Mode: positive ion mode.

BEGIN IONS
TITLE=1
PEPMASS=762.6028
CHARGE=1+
56.9452 101
86.0998 106
104.0270 95
182.9364 71
184.0730 999 C5H15NO4P+
185.0766 149
186.0739 71
186.1254 103
206.8949 98
218.9162 81
222.8781 95
226.9593 97
254.8196 68
258.1655 108
307.3035 84
329.0934 68
336.3087 71
338.9677 87
339.2900 70 C21H39O3+
357.1418 87
368.3098 71
429.0853 92
431.7205 103
441.0595 108
475.2802 71
495.1585 73
590.3605 87
617.6436 84
646.4271 78
689.4319 71
695.0123 82
727.9691 79
728.4734 117
759.5605 74
760.5322 70
760.8502 73
END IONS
Fragments are those of a phosphatidylcholine. Mass fits PC 34:0, C42H84NO8P, as [M+H]+. Sum composition; the individual chains are not resolved. Observed at 10.8 min.

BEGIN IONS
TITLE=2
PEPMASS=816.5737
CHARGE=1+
82.0735 118
86.0980 108
93.9362 93
107.0843 81
109.0681 78
115.0782 97
123.1162 84 C9H15+
125.0026 169
157.1353 81
184.0752 791
185.0731 141
186.0739 85
189.9924 87
195.1436 90
207.9991 999
211.1540 113
264.2600 78
264.2859 81
266.2479 94 C17H32NO+
267.2652 137
293.2812 77
367.3151 82
420.2374 78
445.2610 94
526.2549 81
605.5505 143 C39H73O4+
624.1075 78
631.5634 464 C41H75O4+
632.5009 108
632.5668 286
633.5708 82
812.5464 140
813.5446 113
814.4783 84
814.6304 97
816.5673 81 precursor
END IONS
Level 3: PS 38:2 | C44H82NO10P | [M+H]+. Sum composition; the individual chains are not resolved. Observed at 8.0 min.

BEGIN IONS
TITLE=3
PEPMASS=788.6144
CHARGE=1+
184.0379 38
184.0732 999 C5H15NO4P+
185.0774 43
339.2867 32
341.3001 36
352.2766 43
421.2687 30
605.5500 278 C39H73O4+
606.5500 125
607.5519 30
785.5203 58
786.0199 85
786.5163 40
787.0300 44
788.6176 109 precursor
END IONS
PC 36:1, C44H86NO8P, [M+H]+; phosphatidylcholine by its class-specific fragments. Sum composition; the individual chains are not resolved. Observed at 10.5 min.

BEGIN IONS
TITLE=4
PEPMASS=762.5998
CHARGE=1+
57.0698 42 C4H9+
109.1035 56
124.9999 38
152.1153 31
184.0731 999 C5H15NO4P+
185.0803 94 C9H13O4+
227.1272 42 C12H19O4+
229.1359 31
232.0215 31
245.1962 30
367.1819 33
493.2809 33
707.4915 33
762.5982 163 precursor
END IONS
[M+H]+ of PC 34:0, C42H84NO8P (rule-based lipid annotation). Sum composition; the individual chains are not resolved. Observed at 7.6 min.

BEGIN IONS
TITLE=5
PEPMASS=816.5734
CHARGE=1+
120.9689 95 C2H2O4P+
124.9993 59
162.1459 65
169.1531 61
184.0728 999
185.0765 172
194.0457 70 C9H8NO4+
200.7596 66
207.9977 457
217.0411 55
233.1979 85
248.2530 62
251.1302 58
265.2501 62
291.2832 53
294.3036 68
341.3072 104 C24H39N+•
378.3071 61
379.2863 62
381.2982 59 C23H41O4+
387.2093 63
422.2655 74 C20H41NO6P+
453.3091 62
483.2575 57
527.3231 66
537.3995 55
567.3106 57
605.1945 67
605.5428 62
629.5392 67
631.5608 377
632.5722 174 C37H79NO4P+
812.5261 93
813.5285 83
814.6253 142
814.7401 64
END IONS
Lipid: PS 38:2 (C44H82NO10P, [M+H]+). Observed at 8.3 min.

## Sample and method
Sample origin: Mus musculus
Instrument: maXis
Preparation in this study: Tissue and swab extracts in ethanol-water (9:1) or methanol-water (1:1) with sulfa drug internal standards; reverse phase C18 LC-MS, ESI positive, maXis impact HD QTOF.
Sex: female
Extract: ethanol-water (9:1)
Health: healthy
Method: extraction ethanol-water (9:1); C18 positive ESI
Genotype: specific pathogen free
Project: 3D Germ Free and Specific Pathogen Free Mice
